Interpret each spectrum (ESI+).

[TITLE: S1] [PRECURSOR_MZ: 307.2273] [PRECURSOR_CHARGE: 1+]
79.0540[4] (C6H7+)
81.0697[7] (C6H9+)
93.0698[6] (C7H9+)
95.0493[7] (C6H7O+)
95.0850[7] (C7H11+)
105.0697[3] (C8H9+)
107.0853[4] (C8H11+)
109.0646[75] (C7H9O+)
110.0682[4]
119.0848[4] (C9H11+)
121.0645[4] (C8H9O+)
123.0804[5] (C8H11O+)
165.1274[15] (C11H17O+)
251.1640[13] (C15H23O3+ (C4H8 lost))
289.2154[6] (C19H29O2+ (H2O lost))
307.2268[100] (C19H31O3+ (precursor))
Assignment: Ion C19H31O3+, likely [M+H]+ of C19H30O3; structure open. (p = 0.72). Elutes at 12.6 min.
Chance of each structure for C19H30O3 [M+H]+: 9-(3-methyl-5-pentylfuran-2-yl)non-8-enoic acid, CCCCCc1cc(C)c(C=CCCCCCCC(=O)O)o1 0.20; something else 0.80

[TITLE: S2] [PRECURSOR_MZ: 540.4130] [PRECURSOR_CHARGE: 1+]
70.0653[9] (C4H8N+)
74.0598[19] (C3H8NO+)
112.0875[6] (C5H10N3+)
115.0861[5] (C5H11N2O+)
116.0704[22] (C5H10NO2+)
130.0970[5] (C5H12N3O+)
133.0975[4] (C5H13N2O2+)
158.0925[25] (C6H12N3O2+)
175.1187[40] (C6H15N4O2+)
348.2895[6] (C22H38NO2+)
540.4120[100] (C28H54N5O5+ (precursor))
Assignment: Ion C28H54N5O5+, likely [M+H]+ of C28H53N5O5; structure open. Class: Carboxylic acids and derivatives. (p = 0.98). Elutes at 12.9 min.
Chance of each structure for C28H53N5O5 [M+H]+: CCCCCCCCC=CCCCCCCCC(=O)NC(C(=O)NC(CCCNC(=N)N)C(=O)O)C(C)O (in silico) 0.15; CCCCCCCCC=CCCCCCCCC(=O)OC(C)C(N)C(=O)NC(CCCN=C(N)N)C(=O)O (in silico) 0.03; CCCCCCCCC=CCCCCCCCC(=O)NC(CCCNC(=N)N)C(=O)NC(C(=O)O)C(C)O (in silico) 0.03; something else 0.79

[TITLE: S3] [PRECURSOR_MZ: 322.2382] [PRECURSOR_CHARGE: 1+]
91.0539[5] (C7H7+)
94.0649[17] (C6H8N+)
178.1236[6]
220.1700[100] (C14H22NO+)
221.1536[43] (C14H21O2+)
238.1803[5] (C14H24NO2+ (C5H8O lost))
304.2260[9] (C19H30NO2+ (H2O lost))
320.2584[5]
322.2376[39] (C19H32NO3+ (precursor))
Assignment: Composition C19H32NO3+; not identified further. (p = 0.98). Elutes at 12.8 min.

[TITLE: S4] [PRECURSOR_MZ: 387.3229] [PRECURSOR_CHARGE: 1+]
70.0647[47] (C4H8N+)
97.0756[5]
115.0865[100] (C5H11N2O+)
116.0705[31] (C5H10NO2+)
133.0968[6] (C5H13N2O2+)
351.3008[12] (C21H39N2O2+ (2 H2O lost))
369.3112[39] (C21H41N2O3+ (H2O lost))
370.3143[9]
387.3213[76] (C21H43N2O4+ (precursor))
Assignment: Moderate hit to 3-hydroxyhexadecanoyl ornithine, CCCCCCCCCCCCCC(O)CC(=O)NC(CCCN)C(=O)O; C21H42N2O4 as [M+H]+. The formula is firmer than the structure. The spectrum does not separate it from (3-hydroxypentadecanoyl)lysine. Elutes at 11.4 min.

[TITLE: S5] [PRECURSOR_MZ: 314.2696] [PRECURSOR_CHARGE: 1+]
74.0598[9] (C3H8NO+)
81.0696[5] (C6H9+)
95.0853[7] (C7H11+)
100.0756[6] (C5H10NO+)
109.1012[7] (C8H13+)
167.0609[5]
254.2482[95] (C16H32NO+ (C2H4O2 lost))
255.2516[14]
314.2692[100] (C18H36NO3+ (precursor))
Assignment: Composition C18H36NO3+; not identified further. (p = 0.98). Elutes at 10.9 min.

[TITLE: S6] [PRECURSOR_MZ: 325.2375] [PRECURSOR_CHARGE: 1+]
81.0697[13] (C6H9+)
83.0853[5] (C6H11+)
93.0701[10] (C7H9+)
95.0852[14] (C7H11+)
97.0651[4] (C6H9O+)
99.0804[9] (C6H11O+)
105.0695[5] (C8H9+)
107.0855[7] (C8H11+)
109.0653[13] (C7H9O+)
109.1012[5] (C8H13+)
121.0641[5] (C8H9O+)
121.1011[8] (C9H13+)
123.0802[4] (C8H11O+)
139.1120[5] (C9H15O+)
165.1272[25] (C11H17O+)
181.1585[10] (C12H21O+)
261.2214[15] (C18H29O+ (CH2O2 + H2O lost))
279.2326[8] (C18H31O2+ (CH2O2 lost))
289.2159[36] (C19H29O2+ (2 H2O lost))
290.2193[7]
307.2266[100] (C19H31O3+ (H2O lost))
308.2299[17]
Assignment: Ion C19H33O4+, likely [M+H]+ of C19H32O4; structure open. (p = 0.94). Elutes at 12.4 min.

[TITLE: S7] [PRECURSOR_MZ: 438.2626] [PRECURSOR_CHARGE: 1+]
70.0650[16] (C4H8N+)
81.0696[13] (C6H9+)
83.0855[9] (C6H11+)
86.0599[55] (C4H8NO+)
93.0694[7] (C7H9+)
95.0858[15] (C7H11+)
98.9837[10] (H4O4P+)
109.1006[8] (C8H13+)
112.0754[32] (C6H10NO+)
113.0711[12]
114.0549[25] (C5H8NO2+)
127.0856[11]
128.0705[18] (C6H10NO2+)
131.0816[49]
135.1165[8] (C10H15+)
191.1025[13]
266.2480[13] (C17H32NO+)
278.1348[9]
297.2423[100] (C18H33O3+)
298.2465[16]
420.2498[13] (C20H39NO6P+ (H2O lost))
438.2609[27] (C20H41NO7P+ (precursor))
Assignment: lysophosphatidylethanolamine; LPE 15:1; C20H40NO7P; [M+H]+. Elutes at 11.3 min.

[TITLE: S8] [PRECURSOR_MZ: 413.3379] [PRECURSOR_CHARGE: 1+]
70.0649[50] (C4H8N+)
95.0854[5] (C7H11+)
97.0759[4] (C5H9N2+)
113.0701[5]
114.0550[5]
115.0864[100] (C5H11N2O+)
116.0703[34] (C5H10NO2+)
116.0890[7]
133.0985[7]
377.3155[8] (C23H41N2O2+ (2 H2O lost))
395.3264[28] (C23H43N2O3+ (H2O lost))
396.3322[7]
413.3367[82] (C23H45N2O4+ (precursor))
Assignment: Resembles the [M+H]+ spectrum of FA 16:1 amide of ornithine (m/z 369.3112); the precursor differs by +C2H4O. Likely C23H44N2O4, observed as [M+H]+. The link is tentative. Elutes at 12.0 min.

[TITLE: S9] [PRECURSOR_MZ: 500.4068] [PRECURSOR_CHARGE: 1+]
74.0598[19] (C3H8NO+)
83.0861[3] (C6H11+)
84.0808[53] (C5H10N+)
95.0858[4] (C7H11+)
129.1025[21] (C6H13N2O+)
130.0864[29] (C6H12NO2+)
147.1129[27] (C6H15N2O2+)
248.1621[4]
327.2888[20] (C20H39O3+)
328.2940[5]
500.4057[100] (C27H54N3O5+ (precursor))
Assignment: Ion C27H54N3O5+, likely [M+H]+ of C27H53N3O5; structure open. (p = 0.99). Elutes at 12.9 min.
Chance of each structure for C27H53N3O5 [M+H]+: CCCCCCCCCCCCCCCCC(=O)NC(C(=O)NC(CCCCN)C(=O)O)C(C)O (in silico) 0.11; CCCCCCCCCCCCCCCCC(=O)NC(CCCCN)C(=O)NC(C(=O)O)C(C)O (in silico) 0.03; something else 0.86

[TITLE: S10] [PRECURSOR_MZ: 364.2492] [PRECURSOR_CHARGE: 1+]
91.0540[9] (C7H7+)
95.0851[5] (C7H11+)
119.0488[13] (C8H7O+)
123.0438[15] (C7H7O2+)
136.0755[100] (C8H10NO+)
137.0795[7]
147.0446[14] (C9H7O2+)
165.0544[33] (C9H9O3+)
182.0809[83] (C9H12NO3+)
183.0853[8]
Assignment: Level 2: N-Dodecanoyl-L-Tyrosine | C21H33NO4 | [M+H]+ | CCCCCCCCCCCC(=O)NC(Cc1ccc(O)cc1)C(=O)O Branching and double-bond position are not determined by this spectrum. (Organic acids and derivatives / Carboxylic acids and derivatives). Elutes at 12.2 min.

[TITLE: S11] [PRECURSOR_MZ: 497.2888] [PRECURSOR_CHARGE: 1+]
81.0700[5] (C6H9+)
83.0859[7] (C6H11+)
84.0809[6]
95.0862[5] (C7H11+)
97.1008[6] (C7H13+)
98.9835[13] (H4O4P+)
130.0848[5]
135.1168[5] (C10H15+)
155.0103[9] (C3H8O5P+)
325.2733[100] (C20H37O3+)
326.2761[20]
461.2648[5] (C23H42O7P+ (2 H2O lost))
Assignment: Ion C23H46O9P+, likely [M+H]+ of C23H45O9P; structure open. Class: Glycerophospholipids. (p = 0.99). Elutes at 12.2 min.

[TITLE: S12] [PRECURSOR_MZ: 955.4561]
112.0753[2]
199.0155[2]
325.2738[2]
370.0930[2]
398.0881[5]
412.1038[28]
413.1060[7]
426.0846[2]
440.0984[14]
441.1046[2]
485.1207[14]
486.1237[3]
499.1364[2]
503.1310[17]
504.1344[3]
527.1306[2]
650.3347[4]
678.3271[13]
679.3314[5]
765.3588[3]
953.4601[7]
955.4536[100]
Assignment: No confident match or formula. Elutes at 12.2 min.

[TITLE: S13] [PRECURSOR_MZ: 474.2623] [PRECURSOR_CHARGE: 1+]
70.0651[33] (C4H8N+)
86.0606[4] (C4H8NO+)
91.0544[22] (C7H7+)
104.0709[5] (C4H10NO2+)
105.0699[5] (C8H9+)
115.0867[100]
116.0897[8]
131.0855[9] (C10H11+)
141.0654[4]
201.1241[5]
302.2486[7] (C20H32NO+)
333.2430[39] (C21H33O3+)
334.2473[8]
351.3005[4]
369.3119[17]
370.3156[6]
413.2087[5] (C21H34O6P+ (C2H7NO lost))
456.2523[10] (C23H39NO6P+ (H2O lost))
472.3751[49]
474.2620[31] (C23H41NO7P+ (precursor))
Assignment: LPE 18:4, C23H40NO7P, [M+H]+; lysophosphatidylethanolamine by its class-specific fragments. Elutes at 11.4 min.

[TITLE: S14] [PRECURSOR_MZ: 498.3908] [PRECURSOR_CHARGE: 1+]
70.0646[24] (C4H8N+)
97.0758[5] (C5H9N2+)
104.0699[4] (C4H10NO2+)
115.0862[100] (C5H11N2O+)
116.0895[5]
201.1231[6] (C9H17N2O3+)
395.3263[19] (C23H43N2O3+)
498.3882[67] (C27H52N3O5+ (precursor))
Assignment: Best formula C27H51N3O5 as [M+H]+; not identified further. Elutes at 11.8 min.

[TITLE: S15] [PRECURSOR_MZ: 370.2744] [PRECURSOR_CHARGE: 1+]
107.0485[9] (C7H7O+)
119.0491[10] (C8H7O+)
121.0282[14] (C7H5O2+)
135.0431[2] (C8H7O2+)
146.0596[3] (C9H8NO+)
174.0552[15] (C10H8NO2+)
175.0627[8] (C10H9NO2+•)
188.0702[5] (C11H10NO2+)
192.1751[5] (C13H22N+)
202.1235[3]
286.2155[2] (C19H28NO+ (C5H8O lost))
314.2115[36] (C20H28NO2+ (C4H8 lost))
315.2148[6]
370.2737[100] (C24H36NO2+ (precursor))
Assignment: Composition C24H36NO2+; not identified further. (p = 0.93). Elutes at 12.7 min.

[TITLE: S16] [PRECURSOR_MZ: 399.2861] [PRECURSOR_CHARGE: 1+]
81.0702[4] (C6H9+)
83.0850[6] (C6H11+)
95.0863[6] (C7H11+)
121.1017[4] (C9H13+)
135.1154[5]
145.0605[8] (C5H9N2O3+)
163.0713[20] (C5H11N2O4+)
278.2486[7] (C18H32NO+)
296.2583[28] (C18H34NO2+)
297.2603[6]
306.2417[5] (C19H32NO2+ (C2H7NO3 lost))
324.2529[100] (C19H34NO3+ (C2H5NO2 lost))
325.2564[20]
381.2751[19] (C21H37N2O4+ (H2O lost))
382.2780[7]
Assignment: Ion C21H39N2O5+, likely [M+H]+ of C21H38N2O5; structure open. Class: Carboxylic acids and derivatives. (p = 0.99). Elutes at 12.5 min.

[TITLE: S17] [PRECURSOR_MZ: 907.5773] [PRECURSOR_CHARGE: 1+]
216.0627[4] (C5H15NO6P+)
282.2792[6] (C18H36NO+)
313.2733[75] (C19H37O3+)
314.2766[14]
393.2397[5] (C19H38O6P+)
436.2817[5] (C21H43NO6P+)
454.2919[100] (C21H45NO7P+)
455.2955[21]
907.5752[15] (C42H89N2O14P2+ (precursor))
Assignment: Composition C42H89N2O14P2+; not identified further. Class: Glycerophospholipids. (p = 1.00). Elutes at 12.7 min.

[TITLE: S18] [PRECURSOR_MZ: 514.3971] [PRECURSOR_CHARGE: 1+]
70.0648[8] (C4H8N+)
74.0600[23] (C3H8NO+)
84.0436[3] (C4H6NO+)
95.0850[4] (C7H11+)
112.0867[5] (C5H10N3+)
114.1017[3] (C5H12N3+)
115.0862[7] (C5H11N2O+)
116.0703[16] (C5H10NO2+)
130.0976[6] (C5H12N3O+)
158.0930[15] (C6H12N3O2+)
175.1191[38] (C6H15N4O2+)
213.1362[4]
224.1011[3]
241.1298[4] (C10H17N4O3+)
322.2775[5]
340.2934[12]
514.3961[100] (C26H52N5O5+ (precursor))
Assignment: Ion C26H52N5O5+, likely [M+H]+ of C26H51N5O5; structure open. (p = 0.98). Elutes at 12.6 min.
Chance of each structure for C26H51N5O5 [M+H]+: CCCCCCCCCCCCCCCC(=O)NC(CCCNC(=N)N)C(=O)NC(C(=O)O)C(C)O (in silico) 0.11; CCCCCCCCCCCCCCCC(=O)NC(C(=O)NC(CCCNC(=N)N)C(=O)O)C(C)O (in silico) 0.08; something else 0.81

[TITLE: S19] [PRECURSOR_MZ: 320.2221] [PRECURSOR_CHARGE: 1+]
120.0810[100] (C8H10N+)
121.0841[10]
136.0750[5] (C8H10NO+)
166.0860[62] (C9H12NO2+)
178.1231[9] (C11H16NO+)
218.1545[8] (C14H20NO+)
320.2231[12] (C19H30NO3+ (precursor))
Assignment: Ion C19H30NO3+, likely [M+H]+ of C19H29NO3; structure open. Class: Carboxylic acids and derivatives. (p = 0.98). Elutes at 12.2 min.
Chance of each structure for C19H29NO3 [M+H]+: Phe-C10:0, CCCCCCCCCC(=O)NC(Cc1ccccc1)C(=O)O 0.30; something else 0.70

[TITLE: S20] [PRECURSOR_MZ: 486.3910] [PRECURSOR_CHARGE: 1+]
74.0596[19] (C3H8NO+)
84.0806[40] (C5H10N+)
85.1014[6] (C6H13+)
95.0850[8] (C7H11+)
98.9843[14]
129.1022[18] (C6H13N2O+)
130.0860[32] (C6H12NO2+)
147.1126[23] (C6H15N2O2+)
155.0103[9]
162.0758[6] (C6H12NO4+)
173.0206[4]
313.2737[100] (C19H37O3+)
314.2770[22]
449.2662[6]
486.3899[86] (C26H52N3O5+ (precursor))
Assignment: Ion C26H52N3O5+, likely [M+H]+ of C26H51N3O5; structure open. Class: Carboxylic acids and derivatives. (p = 0.97). Elutes at 12.4 min.
Chance of each structure for C26H51N3O5 [M+H]+: CCCCCCCCCCCCCCCC(=O)NC(CCCCN)C(=O)NC(C(=O)O)C(C)O 0.17; CCCCCCCCCCCCCCCC(=O)NC(C(=O)NC(CCCCN)C(=O)O)C(C)O (in silico) 0.07; CCCCCCCCCCCCCCCC(=O)OC(C)C(N)C(=O)NC(CCCCN)C(=O)O (in silico) 0.05; something else 0.71

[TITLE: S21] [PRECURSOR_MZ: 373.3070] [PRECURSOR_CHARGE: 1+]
70.0648[58] (C4H8N+)
83.0854[5] (C6H11+)
97.0759[4]
115.0864[100] (C5H11N2O+)
116.0705[33] (C5H10NO2+)
116.0892[6]
133.0973[5] (C5H13N2O2+)
337.2855[11] (C20H37N2O2+ (2 H2O lost))
355.2953[28] (C20H39N2O3+ (H2O lost))
356.2984[7]
373.3061[57] (C20H41N2O4+ (precursor))
Assignment: Level 3: related to the [M+H]+ ion of 3-hydroxyhexadecanoyl ornithine, CCCCCCCCCCCCCC(O)CC(=O)NC(CCCN)C(=O)O, with -CH2 (-14.0157 Da). So [M+H]+ of C20H40N2O4. Treat the relationship as a lead only. Elutes at 10.8 min.

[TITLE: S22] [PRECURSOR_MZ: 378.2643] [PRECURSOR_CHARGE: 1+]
91.0536[7] (C7H7+)
119.0489[15] (C8H7O+)
123.0439[20] (C7H7O2+)
136.0756[100] (C8H10NO+)
137.0797[8]
147.0441[10] (C9H7O2+)
165.0546[38] (C9H9O3+)
182.0812[84] (C9H12NO3+)
183.0846[7]
378.2640[6] (C22H36NO4+ (precursor))
Assignment: C22H35NO4, seen as [M+H]+. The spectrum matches Tyr-C13:0, CCCCCCCCCCCCC(=O)NC(Cc1ccc(O)cc1)C(=O)O (MSI level 2). Chain isomers are possible. Class: Carboxylic acids and derivatives. Elutes at 12.8 min.

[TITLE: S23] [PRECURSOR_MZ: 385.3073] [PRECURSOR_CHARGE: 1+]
70.0647[56] (C4H8N+)
81.0700[5] (C6H9+)
95.0853[8] (C7H11+)
97.0749[4]
109.1011[4] (C8H13+)
113.0706[5] (C5H9N2O+)
115.0863[100] (C5H11N2O+)
116.0708[32] (C5H10NO2+)
349.2861[10]
367.2950[35] (C21H39N2O3+ (H2O lost))
368.2988[7]
383.3019[10]
385.3056[67]
Assignment: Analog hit: FA 16:1 amide of ornithine | [M+H]+ | delta +15.9949 | +O. Formula C21H40N2O4, [M+H]+. Reads as an extra oxygen (hydroxylated or oxidized form). The formula is firmer than the structure. Elutes at 10.8 min.

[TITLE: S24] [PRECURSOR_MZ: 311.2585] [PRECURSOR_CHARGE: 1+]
67.0539[2] (C5H7+)
69.0699[4] (C5H9+)
79.0540[4] (C6H7+)
81.0695[9] (C6H9+)
83.0855[10] (C6H11+)
91.0541[1] (C7H7+)
93.0696[6] (C7H9+)
95.0856[10] (C7H11+)
97.0647[2] (C6H9O+)
97.1011[6] (C7H13+)
107.0856[4] (C8H11+)
109.1014[3] (C8H13+)
111.1166[2] (C8H15+)
121.1010[6] (C9H13+)
123.1171[2] (C9H15+)
125.0953[2] (C8H13O+)
135.1164[4] (C10H15+)
137.1319[1] (C10H17+)
149.1316[3] (C11H17+)
219.2099[2] (C16H27+ (C3H8O3 lost))
237.2237[4]
311.2580[100] (C19H35O3+ (precursor))
Assignment: Composition C19H35O3+; not identified further. Class: Glycerolipids. (p = 1.00). Elutes at 11.6 min.

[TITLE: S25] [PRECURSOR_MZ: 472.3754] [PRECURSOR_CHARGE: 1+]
70.0649[30] (C4H8N+)
97.0759[4] (C5H9N2+)
104.0706[6] (C4H10NO2+)
115.0866[100] (C5H11N2O+)
116.0898[4]
141.0665[4] (C6H9N2O2+)
201.1239[7] (C9H17N2O3+)
333.2429[5]
369.3117[17] (C21H41N2O3+)
472.3744[47] (C25H50N3O5+ (precursor))
Assignment: Ion C25H50N3O5+, likely [M+H]+ of C25H49N3O5; structure open. (p = 0.80). Elutes at 11.5 min.
Chance of each structure for C25H49N3O5 [M+H]+: CCCCCCCCCCCCCC(O)CC(=O)NC(CCCN)C(=O)NCCCC(=O)O (in silico) 0.15; something else 0.85

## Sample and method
Organism or sample type: Vibrio coralliilyticus
MS platform: impact II
Sample: extract: dried (lyophilized) material; material: bacterial culture from coral isolate
Tags: microbeMAAST, Burkholderia, Virbrio
